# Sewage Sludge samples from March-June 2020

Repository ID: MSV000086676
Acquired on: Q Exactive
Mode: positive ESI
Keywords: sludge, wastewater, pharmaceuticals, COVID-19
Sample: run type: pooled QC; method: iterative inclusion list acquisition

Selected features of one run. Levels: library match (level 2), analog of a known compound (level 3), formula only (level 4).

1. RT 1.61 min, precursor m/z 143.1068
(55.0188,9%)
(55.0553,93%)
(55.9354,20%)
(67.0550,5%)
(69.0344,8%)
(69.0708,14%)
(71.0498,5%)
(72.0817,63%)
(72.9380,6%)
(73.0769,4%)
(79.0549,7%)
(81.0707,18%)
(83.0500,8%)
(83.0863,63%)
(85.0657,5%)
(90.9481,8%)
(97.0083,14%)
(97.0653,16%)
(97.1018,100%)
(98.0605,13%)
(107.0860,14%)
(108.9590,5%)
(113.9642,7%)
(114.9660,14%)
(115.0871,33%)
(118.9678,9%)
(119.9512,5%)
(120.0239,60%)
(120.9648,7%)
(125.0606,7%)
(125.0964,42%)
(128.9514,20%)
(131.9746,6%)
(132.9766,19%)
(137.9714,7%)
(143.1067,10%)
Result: Likely formula C8H14O2 ([M+H]+, ion C8H15O2+). Estimated probability 0.95.
Fragment ions: 55.0188 C3H3O+ loss of C5H12O; 55.0553 C4H7+ loss of C4H8O2; 67.0550 C5H7+ loss of C3H8O2; 69.0344 C4H5O+ loss of C4H10O; 69.0708 C5H9+ loss of C3H6O2; 71.0498 C4H7O+ loss of C4H8O; 79.0549 C6H7+ loss of C2H8O2; 81.0707 C6H9+ loss of C2H6O2; 83.0500 C5H7O+ loss of C3H8O; 83.0863 C6H11+ loss of C2H4O2; 85.0657 C5H9O+ loss of C3H6O; 97.0653 C6H9O+ loss of C2H6O; 97.1018 C7H13+ loss of CH2O2; 107.0860 C8H11+ loss of 2 H2O; 125.0964 C8H13O+ loss of H2O; 143.1067 C8H15O2+ precursor
Ranked candidates for C8H14O2 [M+H]+: 0.35 CCCC1CCCC(=O)O1; 0.16 gamma-Octanolactone, CCCCC1CCC(=O)O1; 0.49 none of these

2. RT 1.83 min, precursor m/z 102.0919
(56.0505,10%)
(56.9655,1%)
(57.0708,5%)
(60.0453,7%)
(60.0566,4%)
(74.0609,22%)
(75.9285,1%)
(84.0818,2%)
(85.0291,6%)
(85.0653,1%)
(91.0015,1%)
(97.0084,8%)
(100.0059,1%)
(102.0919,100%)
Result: Composition C5H12NO+; not identified further. Estimated probability 0.91.
Fragment ions: 56.0505 C3H6N+ loss of C2H6O; 57.0708 C4H9+ loss of CH3NO; 60.0453 C2H6NO+ loss of C3H6; 74.0609 C3H8NO+ loss of C2H4; 84.0818 C5H10N+ loss of H2O; 85.0653 C5H9O+ loss of NH3; 102.0919 C5H12NO+ precursor

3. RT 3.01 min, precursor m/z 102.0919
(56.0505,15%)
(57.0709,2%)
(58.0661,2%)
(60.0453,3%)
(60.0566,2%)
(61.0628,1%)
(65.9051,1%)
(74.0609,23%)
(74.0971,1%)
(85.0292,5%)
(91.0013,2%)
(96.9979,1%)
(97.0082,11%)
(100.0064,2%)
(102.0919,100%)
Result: Composition C5H12NO+; not identified further. Estimated probability 0.91.
Fragment ions: 56.0505 C3H6N+ loss of C2H6O; 57.0709 C4H9+ loss of CH3NO; 58.0661 C3H8N+ loss of C2H4O; 60.0453 C2H6NO+ loss of C3H6; 74.0609 C3H8NO+ loss of C2H4; 74.0971 C4H12N+ loss of CO; 102.0919 C5H12NO+ precursor

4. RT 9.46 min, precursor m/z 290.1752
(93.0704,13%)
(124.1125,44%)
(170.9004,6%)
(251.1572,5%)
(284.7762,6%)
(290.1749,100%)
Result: Composition C17H24NO3+; not identified further. Estimated probability 1.00.
Fragment ions: 93.0704 C7H9+ loss of C10H15NO3; 124.1125 C8H14N+ loss of C9H10O3; 290.1749 C17H24NO3+ precursor

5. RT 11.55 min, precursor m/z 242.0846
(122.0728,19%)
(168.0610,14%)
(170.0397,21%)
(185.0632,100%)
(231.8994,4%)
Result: Composition C11H16NO3S+; not identified further. Class: Benzene and substituted derivatives. Estimated probability 1.00.
Fragment ions: 122.0728 C8H10O+•; 168.0610 C9H12OS+•; 170.0397 C8H10O2S+•; 185.0632 C9H13O2S+ loss of C2H3NO

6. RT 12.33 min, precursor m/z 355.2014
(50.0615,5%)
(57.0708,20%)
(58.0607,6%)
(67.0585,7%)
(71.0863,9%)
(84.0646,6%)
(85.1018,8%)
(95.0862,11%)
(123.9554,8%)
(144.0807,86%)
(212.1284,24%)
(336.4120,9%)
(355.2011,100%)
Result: Composition C21H27N2O3+; not identified further. Class: Indoles and derivatives. Estimated probability 0.99.
Fragment ions: 57.0708 C4H9+; 71.0863 C5H11+; 85.1018 C6H13+; 95.0862 C7H11+; 144.0807 C10H10N+; 212.1284 C11H18NO3+ loss of C10H9N; 355.2011 C21H27N2O3+ precursor

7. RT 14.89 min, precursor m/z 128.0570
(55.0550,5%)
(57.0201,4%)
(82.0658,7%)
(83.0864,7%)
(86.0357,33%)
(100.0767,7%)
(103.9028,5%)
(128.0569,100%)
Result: Likely formula C3H5N5O ([M+H]+, ion C3H6N5O+). Class: Triazines. Estimated probability 0.97.
Ranked candidates for C3H5N5O [M+H]+: 0.43 Ammeline, Nc1nc(N)nc(O)n1; 0.57 none of these

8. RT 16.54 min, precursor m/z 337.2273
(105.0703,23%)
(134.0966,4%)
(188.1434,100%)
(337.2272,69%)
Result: Composition C22H29N2O+; not identified further. Class: Piperidines. Estimated probability 1.00.
Fragment ions: 105.0703 C8H9+; 134.0966 C9H12N+; 188.1434 C13H18N+ loss of C9H11NO; 337.2272 C22H29N2O+ precursor

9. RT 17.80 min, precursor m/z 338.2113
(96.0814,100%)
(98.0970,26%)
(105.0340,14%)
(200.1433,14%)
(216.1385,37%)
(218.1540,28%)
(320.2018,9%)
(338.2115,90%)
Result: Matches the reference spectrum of lobeline. Formula C22H27NO2, ion [M+H]+, structure CN1C(CC(=O)c2ccccc2)CCCC1CC(O)c1ccccc1.
Fragment ions: 96.0814 C6H10N+; 98.0970 C6H12N+; 105.0340 C7H5O+ benzoyl; 200.1433 C14H18N+ loss of C8H10O2; 216.1385 C14H18NO+ loss of C8H10O; 218.1540 C14H20NO+ loss of C8H8O; 320.2018 C22H26NO+ loss of H2O; 338.2115 C22H28NO2+ precursor

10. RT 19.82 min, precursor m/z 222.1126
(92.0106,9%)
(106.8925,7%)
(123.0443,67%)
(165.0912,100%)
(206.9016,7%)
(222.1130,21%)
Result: Composition C12H16NO3+; not identified further. Estimated probability 1.00.
Fragment ions: 123.0443 C7H7O2+ loss of C5H9NO; 165.0912 C10H13O2+ loss of C2H3NO; 222.1130 C12H16NO3+ precursor

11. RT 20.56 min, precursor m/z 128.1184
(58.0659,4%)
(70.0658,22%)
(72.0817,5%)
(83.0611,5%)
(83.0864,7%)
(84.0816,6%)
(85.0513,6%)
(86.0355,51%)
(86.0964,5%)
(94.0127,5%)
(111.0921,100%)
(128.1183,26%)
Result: Composition C6H14N3+; not identified further. Estimated probability 0.99.
Fragment ions: 58.0659 C3H8N+ loss of C3H6N2; 70.0658 C4H8N+ loss of C2H6N2; 72.0817 C4H10N+ loss of C2H4N2; 83.0611 C4H7N2+ loss of C2H7N; 84.0816 C5H10N+ loss of CH4N2; 86.0964 C5H12N+ loss of CH2N2; 111.0921 C6H11N2+ loss of NH3; 128.1183 C6H14N3+ precursor
Ranked candidates for C6H13N3 [M+H]+: 0.12 3-(3-aminopropylamino)propanenitrile, N#CCCNCCCN; 0.04 (2-methyl-1,4,5,6-tetrahydropyrimidin-6-yl)methanamine, CC1=NCCC(CN)N1; 0.84 none of these

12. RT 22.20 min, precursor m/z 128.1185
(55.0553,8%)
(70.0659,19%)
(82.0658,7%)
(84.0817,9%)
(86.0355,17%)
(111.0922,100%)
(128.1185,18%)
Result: Composition C6H14N3+; not identified further. Estimated probability 1.00.
Fragment ions: 55.0553 C4H7+ loss of C2H7N3; 70.0659 C4H8N+ loss of C2H6N2; 82.0658 C5H8N+ loss of CH6N2; 84.0817 C5H10N+ loss of CH4N2; 111.0922 C6H11N2+ loss of NH3; 128.1185 C6H14N3+ precursor
Ranked candidates for C6H13N3 [M+H]+: 0.06 (2-methyl-1,4,5,6-tetrahydropyrimidin-6-yl)methanamine, CC1=NCCC(CN)N1; 0.06 3-(3-aminopropylamino)propanenitrile, N#CCCNCCCN; 0.88 none of these

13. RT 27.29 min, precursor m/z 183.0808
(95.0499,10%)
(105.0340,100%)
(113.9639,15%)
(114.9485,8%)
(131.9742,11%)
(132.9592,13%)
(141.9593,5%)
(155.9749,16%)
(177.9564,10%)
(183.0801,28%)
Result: Benzophenone, O=C(c1ccccc1)c1ccccc1; C13H10O, [M+H]+. No standard was run. Class: Benzene and substituted derivatives. Estimated probability 0.93.
Fragment ions: 95.0499 C6H7O+ loss of C7H4; 105.0340 C7H5O+ benzoyl; 183.0801 C13H11O+ precursor
Ranked candidates for C13H10O [M+H]+: 0.93 Benzophenone, O=C(c1ccccc1)c1ccccc1; 0.07 none of these

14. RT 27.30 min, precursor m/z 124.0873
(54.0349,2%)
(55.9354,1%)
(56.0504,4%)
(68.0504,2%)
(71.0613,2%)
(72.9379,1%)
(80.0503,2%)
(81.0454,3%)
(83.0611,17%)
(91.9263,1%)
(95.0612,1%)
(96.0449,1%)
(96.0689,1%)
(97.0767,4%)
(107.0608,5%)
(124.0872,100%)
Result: Composition C6H10N3+; not identified further. Estimated probability 1.00.
Fragment ions: 54.0349 C3H4N+ loss of C3H6N2; 56.0504 C3H6N+ loss of C3H4N2; 68.0504 C4H6N+ loss of C2H4N2; 71.0613 C3H7N2+ loss of C3H3N; 80.0503 C5H6N+ loss of CH4N2; 81.0454 C4H5N2+ loss of C2H5N; 83.0611 C4H7N2+ loss of C2H3N; 95.0612 C5H7N2+ loss of CH3N; 97.0767 C5H9N2+ loss of HCN; 107.0608 C6H7N2+ loss of NH3; 124.0872 C6H10N3+ precursor

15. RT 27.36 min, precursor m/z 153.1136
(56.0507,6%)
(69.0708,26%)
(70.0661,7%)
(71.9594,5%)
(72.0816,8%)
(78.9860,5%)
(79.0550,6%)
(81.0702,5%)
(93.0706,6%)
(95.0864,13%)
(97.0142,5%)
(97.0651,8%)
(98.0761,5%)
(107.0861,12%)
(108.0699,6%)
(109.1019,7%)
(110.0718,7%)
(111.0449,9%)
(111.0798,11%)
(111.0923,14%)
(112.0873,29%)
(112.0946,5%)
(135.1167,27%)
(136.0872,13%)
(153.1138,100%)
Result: Composition C7H13N4+; not identified further. Estimated probability 0.95.
Fragment ions: 56.0507 C3H6N+ loss of C4H7N3; 69.0708 C5H9+ loss of C2H4N4; 70.0661 C4H8N+ loss of C3H5N3; 72.0816 C4H10N+ loss of C3H3N3; 110.0718 C5H8N3+ loss of C2H5N; 111.0923 C6H11N2+ loss of CH2N2; 112.0873 C5H10N3+ loss of C2H3N; 136.0872 C7H10N3+ loss of NH3; 153.1138 C7H13N4+ precursor

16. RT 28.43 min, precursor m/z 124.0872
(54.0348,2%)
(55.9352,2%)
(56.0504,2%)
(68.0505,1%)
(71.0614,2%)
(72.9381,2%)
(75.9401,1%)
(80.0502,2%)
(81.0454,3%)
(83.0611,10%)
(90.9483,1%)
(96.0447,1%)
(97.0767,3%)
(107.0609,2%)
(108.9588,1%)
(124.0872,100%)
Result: Composition C6H10N3+; not identified further. Estimated probability 0.96.
Fragment ions: 54.0348 C3H4N+ loss of C3H6N2; 56.0504 C3H6N+ loss of C3H4N2; 68.0505 C4H6N+ loss of C2H4N2; 71.0614 C3H7N2+ loss of C3H3N; 80.0502 C5H6N+ loss of CH4N2; 81.0454 C4H5N2+ loss of C2H5N; 83.0611 C4H7N2+ loss of C2H3N; 97.0767 C5H9N2+ loss of HCN; 107.0609 C6H7N2+ loss of NH3; 124.0872 C6H10N3+ precursor

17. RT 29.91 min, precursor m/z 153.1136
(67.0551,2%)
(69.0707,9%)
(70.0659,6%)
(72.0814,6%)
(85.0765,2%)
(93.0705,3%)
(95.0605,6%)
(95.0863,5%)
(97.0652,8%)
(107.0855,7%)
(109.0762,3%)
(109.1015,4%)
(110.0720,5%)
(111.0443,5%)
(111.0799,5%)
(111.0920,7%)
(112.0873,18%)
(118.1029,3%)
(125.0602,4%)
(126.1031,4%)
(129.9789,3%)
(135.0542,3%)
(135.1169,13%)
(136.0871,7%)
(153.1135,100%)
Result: Composition C7H13N4+; not identified further. Estimated probability 0.99.
Fragment ions: 67.0551 C5H7+ loss of C2H6N4; 69.0707 C5H9+ loss of C2H4N4; 70.0659 C4H8N+ loss of C3H5N3; 72.0814 C4H10N+ loss of C3H3N3; 85.0765 C4H9N2+ loss of C3H4N2; 95.0605 C5H7N2+ loss of C2H6N2; 109.0762 C6H9N2+ loss of CH4N2; 110.0720 C5H8N3+ loss of C2H5N; 111.0920 C6H11N2+ loss of CH2N2; 112.0873 C5H10N3+ loss of C2H3N; 126.1031 C6H12N3+ loss of HCN; 136.0871 C7H10N3+ loss of NH3; 153.1135 C7H13N4+ precursor

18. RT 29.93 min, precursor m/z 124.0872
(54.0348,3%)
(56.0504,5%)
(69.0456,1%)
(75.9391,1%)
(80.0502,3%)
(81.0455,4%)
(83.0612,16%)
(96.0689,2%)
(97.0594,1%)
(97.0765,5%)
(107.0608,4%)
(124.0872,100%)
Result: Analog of 5-methylcytosine (Cc1cnc(=O)[nH]c1N); mass difference -1.9793, +CH2 -O. Likely C6H9N3, observed as [M+H]+. Treat the relationship as a lead only.
Fragment ions: 54.0348 C3H4N+ loss of C3H6N2; 56.0504 C3H6N+ loss of C3H4N2; 69.0456 C3H5N2+ loss of C3H5N; 80.0502 C5H6N+ loss of CH4N2; 81.0455 C4H5N2+ loss of C2H5N; 83.0612 C4H7N2+ loss of C2H3N; 107.0608 C6H7N2+ loss of NH3; 124.0872 C6H10N3+ precursor

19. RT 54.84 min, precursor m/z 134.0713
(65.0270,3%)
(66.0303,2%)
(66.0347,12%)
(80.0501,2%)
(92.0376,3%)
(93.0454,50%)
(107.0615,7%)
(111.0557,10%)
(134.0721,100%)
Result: Composition C7H8N3+; not identified further. Estimated probability 1.00.
Fragment ions: 66.0347 C4H4N+ loss of C3H4N2; 80.0501 C5H6N+ loss of C2H2N2; 93.0454 C5H5N2+ loss of C2H3N; 107.0615 C6H7N2+ loss of HCN; 134.0721 C7H8N3+ precursor
